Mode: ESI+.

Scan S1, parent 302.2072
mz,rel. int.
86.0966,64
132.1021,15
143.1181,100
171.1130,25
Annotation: C14H28N3O4+; most likely C14H27N3O4 as [M+H]+. No structure assigned. (p = 0.99). Retention time: 2.3 min.
Assigned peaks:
  171.1130 C8H15N2O2+
  143.1181 C7H15N2O+
  132.1021 C6H14NO2+
  86.0966 C5H12N+
Ranked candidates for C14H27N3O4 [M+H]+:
  0.17 Gly-Ile-Ile, CCC(C)C(NC(=O)C(NC(=O)CN)C(C)CC)C(=O)O
  0.05 Gly-Leu-Ile, CCC(C)C(NC(=O)C(CC(C)C)NC(=O)CN)C(=O)O
  0.04 Gly-Ile-Leu, CCC(C)C(NC(=O)CN)C(=O)NC(CC(C)C)C(=O)O
  0.74 something else

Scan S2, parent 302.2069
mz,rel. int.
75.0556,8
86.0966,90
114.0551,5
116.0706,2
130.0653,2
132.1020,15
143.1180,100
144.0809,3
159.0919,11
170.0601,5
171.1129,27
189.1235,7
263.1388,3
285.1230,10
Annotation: C14H28N3O4+; most likely C14H27N3O4 as [M+H]+. No structure assigned. (p = 0.99). Retention time: 2.2 min.
Assigned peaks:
  189.1235 C8H17N2O3+
  171.1129 C8H15N2O2+
  159.0919 C10H11N2+
  143.1180 C7H15N2O+
  132.1020 C6H14NO2+
  114.0551 C5H8NO2+
  86.0966 C5H12N+
  75.0556 C2H7N2O+
Ranked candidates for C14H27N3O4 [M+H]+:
  0.13 CC(C)CC(N)C(=O)NCC(=O)NC(CC(C)C)C(=O)O
  0.08 Leu-Gly-Ile, CCC(C)C(NC(=O)CNC(=O)C(N)CC(C)C)C(=O)O
  0.07 Ile-Gly-Leu, CCC(C)C(N)C(=O)NCC(=O)NC(CC(C)C)C(=O)O
  0.05 Ile-Gly-Ile, CCC(C)C(N)C(=O)NCC(=O)NC(C(=O)O)C(C)CC
  0.67 something else

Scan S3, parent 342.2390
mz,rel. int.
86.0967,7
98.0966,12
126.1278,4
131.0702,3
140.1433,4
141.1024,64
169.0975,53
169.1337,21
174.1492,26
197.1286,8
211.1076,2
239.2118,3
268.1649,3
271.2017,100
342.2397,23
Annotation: C17H32N3O4+; most likely C17H31N3O4 as [M+H]+. No structure assigned. (p = 0.87). Retention time: 2.9 min.
Assigned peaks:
  342.2397 precursor
  271.2017 C14H27N2O3+ (C3H5NO lost)
  197.1286 C10H17N2O2+
  174.1492 C9H20NO2+
  169.1337 C9H17N2O+
  169.0975 C8H13N2O2+
  141.1024 C7H13N2O+
  126.1278 C8H16N+
  98.0966 C6H12N+
  86.0967 C5H12N+
Ranked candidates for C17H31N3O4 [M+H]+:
  0.12 CCC(C)C(NC(=O)C1CCC(CNC(=O)C(C)N)CC1)C(=O)O
  0.09 CC(C)CC(NC(=O)C1CCC(CNC(=O)C(C)N)CC1)C(=O)O
  0.03 COCC1(O)CCN(C(=O)C2CCN(CC(N)=O)CC2)CC1(C)C
  0.76 something else

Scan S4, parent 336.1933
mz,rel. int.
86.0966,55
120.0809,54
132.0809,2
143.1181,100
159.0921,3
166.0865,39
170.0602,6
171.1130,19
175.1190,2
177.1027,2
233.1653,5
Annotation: C17H26N3O4+; most likely C17H25N3O4 as [M+H]+. No structure assigned. (p = 0.99). Retention time: 2.6 min.
Assigned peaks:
  233.1653 C14H21N2O+
  171.1130 C8H15N2O2+
  170.0602 C11H8NO+
  166.0865 C9H12NO2+
  143.1181 C7H15N2O+
  120.0809 C8H10N+
  86.0966 C5H12N+
Ranked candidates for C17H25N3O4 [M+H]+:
  0.20 Gly-Leu-Phe, CC(C)CC(NC(=O)CN)C(=O)NC(Cc1ccccc1)C(=O)O
  0.05 Leu-Gly-Phe, CC(C)CC(N)C(=O)NCC(=O)NC(Cc1ccccc1)C(=O)O
  0.04 Val-Ala-Phe, CC(NC(=O)C(N)C(C)C)C(=O)NC(Cc1ccccc1)C(=O)O
  0.71 something else

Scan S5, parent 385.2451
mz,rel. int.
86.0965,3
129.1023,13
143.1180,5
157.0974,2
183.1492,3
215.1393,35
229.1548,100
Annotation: C18H33N4O5+; most likely C18H32N4O5 as [M+H]+. No structure assigned. (p = 1.00). Retention time: 2.1 min.
Assigned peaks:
  229.1548 C11H21N2O3+
  215.1393 C10H19N2O3+
  143.1180 C7H15N2O+
  129.1023 C6H13N2O+
Ranked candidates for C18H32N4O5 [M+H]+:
  0.06 CC(C)CC(NC(=O)C1CCCN1C(=O)CNC(=O)C(N)C(C)C)C(=O)O (in silico)
  0.05 CCC(C)C(NC(=O)C1CCCN1C(=O)CNC(=O)C(N)C(C)C)C(=O)O (in silico)
  0.89 something else

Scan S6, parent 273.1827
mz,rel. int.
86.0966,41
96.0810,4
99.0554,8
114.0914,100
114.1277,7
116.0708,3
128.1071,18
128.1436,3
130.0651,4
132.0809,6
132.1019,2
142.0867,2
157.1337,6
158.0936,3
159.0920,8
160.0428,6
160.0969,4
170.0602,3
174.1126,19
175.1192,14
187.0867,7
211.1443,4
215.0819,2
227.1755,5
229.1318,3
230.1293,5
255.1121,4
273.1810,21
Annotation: C13H25N2O4+; most likely C13H24N2O4 as [M+H]+. No structure assigned. (p = 0.91). Retention time: 2.1 min.
Assigned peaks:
  227.1755 C12H23N2O2+ (CH2O2 lost)
  211.1443 C11H19N2O2+ (C2H6O2 lost)
  174.1126 C8H16NO3+ (C5H9NO lost)
  159.0920 C10H11N2+
  157.1337 C8H17N2O+
  132.0809 C9H10N+
  128.1071 C7H14NO+
  114.1277 C7H16N+
  114.0914 C6H12NO+
  99.0554 C4H7N2O+
  86.0966 C5H12N+

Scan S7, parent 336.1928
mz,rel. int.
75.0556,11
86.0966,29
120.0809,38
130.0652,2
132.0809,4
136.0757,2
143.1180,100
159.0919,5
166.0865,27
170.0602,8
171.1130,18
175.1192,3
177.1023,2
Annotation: C17H26N3O4+; most likely C17H25N3O4 as [M+H]+. No structure assigned. (p = 0.98). Retention time: 2.5 min.
Assigned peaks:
  171.1130 C8H15N2O2+
  170.0602 C11H8NO+
  166.0865 C9H12NO2+
  159.0919 C10H11N2+
  143.1180 C7H15N2O+
  120.0809 C8H10N+
  86.0966 C5H12N+
  75.0556 C2H7N2O+
Ranked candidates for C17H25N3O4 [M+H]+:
  0.20 Gly-Leu-Phe, CC(C)CC(NC(=O)CN)C(=O)NC(Cc1ccccc1)C(=O)O
  0.05 Leu-Gly-Phe, CC(C)CC(N)C(=O)NCC(=O)NC(Cc1ccccc1)C(=O)O
  0.04 Val-Ala-Phe, CC(NC(=O)C(N)C(C)C)C(=O)NC(Cc1ccccc1)C(=O)O
  0.71 something else

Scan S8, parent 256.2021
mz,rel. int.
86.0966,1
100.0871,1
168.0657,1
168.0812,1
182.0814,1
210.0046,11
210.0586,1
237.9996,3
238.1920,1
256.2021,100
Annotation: Not annotated. Retention time: 2.7 min.

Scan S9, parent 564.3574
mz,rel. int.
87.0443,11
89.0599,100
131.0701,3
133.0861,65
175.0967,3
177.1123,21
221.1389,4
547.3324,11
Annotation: [M+NH4]+, C24H50O13, OCCOCCOCCOCCOCCOCCOCCOCCOCCOCCOCCOCCO, dodecaethylene glycol [level 2]. Retention time: 2.4 min.
Assigned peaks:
  547.3324 C24H51O13+ (NH3 lost)
  221.1389 C10H21O5+ (*CCOCCOCCOCCOCCO)
  177.1123 C8H17O4+ (*CCOCCOCCOCCO)
  175.0967 C8H15O4+
  133.0861 C6H13O3+ (*CCOCCOCCO)
  131.0701 C6H11O3+
  89.0599 C4H9O2+ (*CCOCCO)
  87.0443 C4H7O2+

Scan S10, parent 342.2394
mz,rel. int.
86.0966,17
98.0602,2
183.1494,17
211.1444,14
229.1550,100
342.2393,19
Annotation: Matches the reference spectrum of diprotin A. Formula C17H31N3O4, ion [M+H]+, structure CCC(C)C(N)C(=O)N1CCCC1C(=O)NC(C(=O)O)C(C)CC. A positional isomer or stereoisomer could give the same spectrum. Retention time: 2.3 min.
Assigned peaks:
  342.2393 precursor
  229.1550 C11H21N2O3+
  211.1444 C11H19N2O2+
  183.1494 C10H19N2O+
  98.0602 C5H8NO+
  86.0966 C5H12N+

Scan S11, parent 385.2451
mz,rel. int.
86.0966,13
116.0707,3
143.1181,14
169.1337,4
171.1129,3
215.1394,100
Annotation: C18H33N4O5+; most likely C18H32N4O5 as [M+H]+. No structure assigned. Class: Polypeptides. (p = 1.00). Retention time: 2.2 min.
Assigned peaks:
  215.1394 C10H19N2O3+
  143.1181 C7H15N2O+
  86.0966 C5H12N+
Ranked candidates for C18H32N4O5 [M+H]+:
  0.09 CC(C)CC(NC(=O)CN)C(=O)N1CCCC1C(=O)NC(C(=O)O)C(C)C (in silico)
  0.08 CCC(C)C(NC(=O)CN)C(=O)N1CCCC1C(=O)NC(C(=O)O)C(C)C (in silico)
  0.83 something else

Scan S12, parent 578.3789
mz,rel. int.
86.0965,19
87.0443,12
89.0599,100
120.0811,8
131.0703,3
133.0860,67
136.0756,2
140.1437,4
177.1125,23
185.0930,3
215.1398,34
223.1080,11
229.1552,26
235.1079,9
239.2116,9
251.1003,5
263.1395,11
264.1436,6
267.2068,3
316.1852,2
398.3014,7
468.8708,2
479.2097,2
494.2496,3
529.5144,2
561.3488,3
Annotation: C25H56NO13+; most likely C25H52O13 as [M+NH4]+. No structure assigned. Class: Organooxygen compounds. (p = 0.92). Retention time: 2.6 min.
Assigned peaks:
  264.1436 C11H22NO6+
  177.1125 C8H17O4+
  133.0860 C6H13O3+
  89.0599 C4H9O2+
  87.0443 C4H7O2+
Ranked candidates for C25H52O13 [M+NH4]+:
  0.24 COCCOCCOCCOCCOCCOCCOCCOCCOCCOCCOCCOCCO
  0.06 OCCOCCOCCOCCOCCOCCCOCCOCCOCCOCCOCCOCCO (in silico)
  0.70 something else

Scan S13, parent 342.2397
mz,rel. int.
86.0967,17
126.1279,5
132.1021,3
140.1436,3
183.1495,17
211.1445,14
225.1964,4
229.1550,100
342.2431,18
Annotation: [M+H]+ of diprotin A (C17H31N3O4); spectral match. O=C(NC(C(=O)O)C(C)CC)C1CCCN1C(=O)C(N)C(C)CC A positional isomer or stereoisomer could give the same spectrum. Retention time: 2.4 min.
Assigned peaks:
  342.2431 precursor
  229.1550 C11H21N2O3+
  211.1445 C11H19N2O2+
  183.1495 C10H19N2O+
  132.1021 C6H14NO2+
  86.0967 C5H12N+

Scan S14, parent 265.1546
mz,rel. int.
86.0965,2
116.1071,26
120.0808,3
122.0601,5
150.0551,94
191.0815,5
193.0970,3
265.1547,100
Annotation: Ion formula C14H21N2O3+; adduct and structure open. May be an in-source fragment. (p = 1.00). Retention time: 2.2 min.
Assigned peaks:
  265.1547 precursor
  191.0815 C10H11N2O2+ (C4H10O lost)
  150.0551 C8H8NO2+
  122.0601 C7H8NO+
  116.1071 C6H14NO+

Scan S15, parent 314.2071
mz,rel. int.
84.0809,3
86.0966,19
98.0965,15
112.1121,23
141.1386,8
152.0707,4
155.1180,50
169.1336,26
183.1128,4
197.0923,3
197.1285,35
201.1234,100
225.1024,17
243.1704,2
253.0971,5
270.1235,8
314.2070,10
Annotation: Ion formula C15H28N3O4+; adduct and structure open. (p = 0.99). Retention time: 2.1 min.
Assigned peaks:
  314.2070 precursor
  201.1234 C9H17N2O3+
  197.1285 C10H17N2O2+
  169.1336 C9H17N2O+
  155.1180 C8H15N2O+
  152.0707 C8H10NO2+
  141.1386 C8H17N2+
  112.1121 C7H14N+
  98.0965 C6H12N+
  86.0966 C5H12N+

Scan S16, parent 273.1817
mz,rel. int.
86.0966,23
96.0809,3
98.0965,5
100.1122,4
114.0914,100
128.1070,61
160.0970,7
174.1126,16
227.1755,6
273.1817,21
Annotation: C13H25N2O4+; most likely C13H24N2O4 as [M+H]+. No structure assigned. (p = 0.98). Retention time: 2.2 min.
Assigned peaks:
  273.1817 precursor
  227.1755 C12H23N2O2+ (CH2O2 lost)
  174.1126 C8H16NO3+ (C5H9NO lost)
  160.0970 C7H14NO3+
  128.1070 C7H14NO+
  114.0914 C6H12NO+
  98.0965 C6H12N+
  86.0966 C5H12N+

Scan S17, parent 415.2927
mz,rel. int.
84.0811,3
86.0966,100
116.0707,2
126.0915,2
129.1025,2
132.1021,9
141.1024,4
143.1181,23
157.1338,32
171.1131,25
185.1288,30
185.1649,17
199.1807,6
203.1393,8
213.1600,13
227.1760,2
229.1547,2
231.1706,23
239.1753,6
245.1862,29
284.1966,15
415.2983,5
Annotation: C20H39N4O5+; most likely C20H38N4O5 as [M+H]+. No structure assigned. (p = 0.98). Retention time: 2.6 min.
Assigned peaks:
  284.1966 C14H26N3O3+
  245.1862 C12H25N2O3+
  239.1753 C13H23N2O2+
  231.1706 C11H23N2O3+
  213.1600 C11H21N2O2+
  203.1393 C9H19N2O3+
  199.1807 C11H23N2O+
  185.1649 C10H21N2O+
  185.1288 C9H17N2O2+
  171.1131 C8H15N2O2+
  157.1338 C8H17N2O+
  143.1181 C7H15N2O+
  132.1021 C6H14NO2+
  86.0966 C5H12N+

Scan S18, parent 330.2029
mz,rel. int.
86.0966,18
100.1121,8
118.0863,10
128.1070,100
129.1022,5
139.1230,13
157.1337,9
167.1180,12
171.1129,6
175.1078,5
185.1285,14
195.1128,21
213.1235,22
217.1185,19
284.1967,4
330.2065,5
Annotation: C15H28N3O5+; most likely C15H27N3O5 as [M+H]+. No structure assigned. (p = 0.84). Retention time: 2.2 min.
Assigned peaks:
  330.2065 precursor
  284.1967 C14H26N3O3+ (CH2O2 lost)
  217.1185 C9H17N2O4+
  213.1235 C10H17N2O3+
  195.1128 C10H15N2O2+
  185.1285 C9H17N2O2+
  175.1078 C7H15N2O3+
  171.1129 C8H15N2O2+
  167.1180 C9H15N2O+
  157.1337 C8H17N2O+
  139.1230 C8H15N2+
  129.1022 C6H13N2O+
  128.1070 C7H14NO+
  118.0863 C5H12NO2+
  100.1121 C6H14N+
  86.0966 C5H12N+

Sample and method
Species: Amycolatopsis
Acquired on: Q-Exactive
Study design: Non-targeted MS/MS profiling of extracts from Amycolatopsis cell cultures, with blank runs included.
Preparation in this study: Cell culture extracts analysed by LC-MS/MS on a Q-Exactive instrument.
Sample metadata: material: cell culture extract; method: Q-Exactive LC-MS/MS
Title: Amycolatopsis Extracts
Accession: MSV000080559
